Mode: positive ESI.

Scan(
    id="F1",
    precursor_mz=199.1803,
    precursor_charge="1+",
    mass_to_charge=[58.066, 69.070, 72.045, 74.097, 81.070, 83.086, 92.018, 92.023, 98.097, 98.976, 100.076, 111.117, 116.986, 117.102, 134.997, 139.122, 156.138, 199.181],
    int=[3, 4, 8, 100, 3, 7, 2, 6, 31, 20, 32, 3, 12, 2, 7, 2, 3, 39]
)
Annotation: Fragments: 100.076 C5H10NO+, 74.097 C4H12N+. Likely formula C11H22N2O ([M+H]+, ion C11H23N2O+). RT = 333 s.
Ranked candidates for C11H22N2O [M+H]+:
- 3-cyclohexyl-1,1-diethylurea, CCN(CC)C(=O)NC1CCCCC1, p=0.13
- none of these, p=0.87

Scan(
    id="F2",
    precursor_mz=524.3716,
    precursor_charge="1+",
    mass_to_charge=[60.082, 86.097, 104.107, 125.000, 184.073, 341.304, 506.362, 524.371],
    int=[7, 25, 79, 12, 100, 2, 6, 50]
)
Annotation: Main product ions: 506.362 C26H53NO6P+, 184.073 C5H15NO4P+, 125.000 C2H6O4P+, 104.107 C5H14NO+, 86.097 C5H12N+, 60.082 C3H10N+. [M+H]+ of LPC 18:0, C26H54NO7P (rule-based lipid annotation). The spectrum gives chain length, not branching or attachment site. RT = 328 s

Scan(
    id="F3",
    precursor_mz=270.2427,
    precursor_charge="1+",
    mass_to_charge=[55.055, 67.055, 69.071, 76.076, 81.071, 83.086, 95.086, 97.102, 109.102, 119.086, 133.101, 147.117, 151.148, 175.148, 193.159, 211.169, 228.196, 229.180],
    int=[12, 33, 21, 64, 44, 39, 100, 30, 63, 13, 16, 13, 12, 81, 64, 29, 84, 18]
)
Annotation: Peaks explained: 228.196 C13H26NO2+, 193.159 C13H21O+, 175.148 C13H19+, 109.102 C8H13+, 95.086 C7H11+, 76.076 C3H10NO+. The ion is C16H32NO2+. RT = 342 s

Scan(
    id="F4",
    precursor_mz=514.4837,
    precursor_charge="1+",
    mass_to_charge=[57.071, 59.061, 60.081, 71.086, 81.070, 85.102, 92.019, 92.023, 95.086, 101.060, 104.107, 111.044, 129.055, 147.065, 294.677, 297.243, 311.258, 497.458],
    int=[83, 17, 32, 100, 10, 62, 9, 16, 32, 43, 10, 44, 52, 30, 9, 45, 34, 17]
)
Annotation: Assigned ions: 85.102 C6H13+, 71.086 C5H11+, 57.071 C4H9+. The ion is C31H64NO4+. RT = 334 s

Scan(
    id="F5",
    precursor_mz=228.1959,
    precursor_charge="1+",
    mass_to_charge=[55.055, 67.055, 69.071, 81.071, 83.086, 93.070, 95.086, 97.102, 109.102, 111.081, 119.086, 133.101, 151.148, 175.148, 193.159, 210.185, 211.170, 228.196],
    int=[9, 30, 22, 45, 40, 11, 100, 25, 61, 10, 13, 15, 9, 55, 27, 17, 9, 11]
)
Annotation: Peaks explained: 175.148 C13H19+, 109.102 C8H13+, 95.086 C7H11+, 81.071 C6H9+. The ion is C13H26NO2+. RT = 339 s

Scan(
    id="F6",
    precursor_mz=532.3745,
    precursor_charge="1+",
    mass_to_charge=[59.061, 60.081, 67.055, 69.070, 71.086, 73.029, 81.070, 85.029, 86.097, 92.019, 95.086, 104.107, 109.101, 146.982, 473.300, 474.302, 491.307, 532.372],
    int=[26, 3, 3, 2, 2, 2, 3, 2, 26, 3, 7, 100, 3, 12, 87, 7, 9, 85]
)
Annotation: Losses: C3H9N (trimethylamine) to 473.300. Diagnostic: 104.107 choline. C26H56NO6P, [M+Na]+: LPC O-18:0 or an isomer (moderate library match). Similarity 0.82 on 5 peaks. RT = 346 s

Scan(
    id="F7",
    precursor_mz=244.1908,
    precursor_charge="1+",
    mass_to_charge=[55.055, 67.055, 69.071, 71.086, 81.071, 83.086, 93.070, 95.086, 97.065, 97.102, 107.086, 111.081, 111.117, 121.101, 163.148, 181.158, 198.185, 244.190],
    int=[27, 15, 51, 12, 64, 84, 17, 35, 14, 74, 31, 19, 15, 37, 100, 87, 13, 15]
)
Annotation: Fragments: 181.158 C12H21O+, 163.148 C12H19+, 97.102 C7H13+, 83.086 C6H11+. Likely formula C13H25NO3 ([M+H]+, ion C13H26NO3+). Likely class: Fatty Acyls. RT = 338 s.
Ranked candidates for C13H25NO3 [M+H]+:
- 13-amino-13-oxotridecanoic acid, NC(=O)CCCCCCCCCCCC(=O)O (in silico), p=0.13
- none of these, p=0.87

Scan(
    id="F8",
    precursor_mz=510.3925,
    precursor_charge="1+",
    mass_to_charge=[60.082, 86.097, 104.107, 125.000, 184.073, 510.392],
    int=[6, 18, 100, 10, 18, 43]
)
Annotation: Fragment formulas: 184.073 C5H15NO4P+, 125.000 C2H6O4P+, 104.107 C5H14NO+, 86.097 C5H12N+. [M+H]+ of LPC O-18:0, C26H56NO6P; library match, given at the level the spectrum supports. Branching and the place of the chain on the backbone are not determined. RT = 340 s

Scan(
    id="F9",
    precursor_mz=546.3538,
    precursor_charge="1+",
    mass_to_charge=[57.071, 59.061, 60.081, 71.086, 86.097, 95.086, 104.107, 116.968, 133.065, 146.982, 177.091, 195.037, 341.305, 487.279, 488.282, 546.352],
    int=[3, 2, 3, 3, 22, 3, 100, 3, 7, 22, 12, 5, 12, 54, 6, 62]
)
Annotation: Diagnostic: 104.107 choline. C26H54NO7P, seen as [M+Na]+: LPC 18:0. The spectrum gives chain length, not branching or attachment site. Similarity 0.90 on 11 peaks. RT = 340 s

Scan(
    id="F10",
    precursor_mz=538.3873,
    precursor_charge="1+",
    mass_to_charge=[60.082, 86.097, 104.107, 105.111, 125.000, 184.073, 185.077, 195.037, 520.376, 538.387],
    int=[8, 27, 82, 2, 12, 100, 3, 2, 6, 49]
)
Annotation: Peaks explained: 184.073 C5H15NO4P+, 104.107 C5H14NO+. lysophosphatidylcholine; LPC 19:0; C27H56NO7P; [M+H]+. RT = 339 s

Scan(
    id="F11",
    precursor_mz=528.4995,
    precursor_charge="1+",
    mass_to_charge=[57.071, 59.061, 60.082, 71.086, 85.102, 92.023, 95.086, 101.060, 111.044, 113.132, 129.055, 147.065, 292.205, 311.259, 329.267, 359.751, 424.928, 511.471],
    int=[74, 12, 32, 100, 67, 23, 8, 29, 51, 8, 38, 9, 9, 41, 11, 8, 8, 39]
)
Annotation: Peaks explained: 129.055 C6H9O3+, 111.044 C6H7O2+, 101.060 C5H9O2+, 85.102 C6H13+, 71.086 C5H11+, 57.071 C4H9+. The ion is C32H66NO4+. RT = 335 s

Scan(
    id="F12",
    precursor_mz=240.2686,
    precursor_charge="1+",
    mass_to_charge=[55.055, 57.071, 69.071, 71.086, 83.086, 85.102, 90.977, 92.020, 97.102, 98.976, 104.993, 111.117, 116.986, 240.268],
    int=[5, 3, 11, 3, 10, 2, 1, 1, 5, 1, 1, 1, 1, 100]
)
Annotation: Fragments: 97.102 C7H13+, 83.086 C6H11+, 71.086 C5H11+, 69.071 C5H9+, 57.071 C4H9+, 55.055 C4H7+. The ion is C16H34N+. RT = 327 s

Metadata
Source: Homo sapiens
Acquired on: Q-Exactive MS
Study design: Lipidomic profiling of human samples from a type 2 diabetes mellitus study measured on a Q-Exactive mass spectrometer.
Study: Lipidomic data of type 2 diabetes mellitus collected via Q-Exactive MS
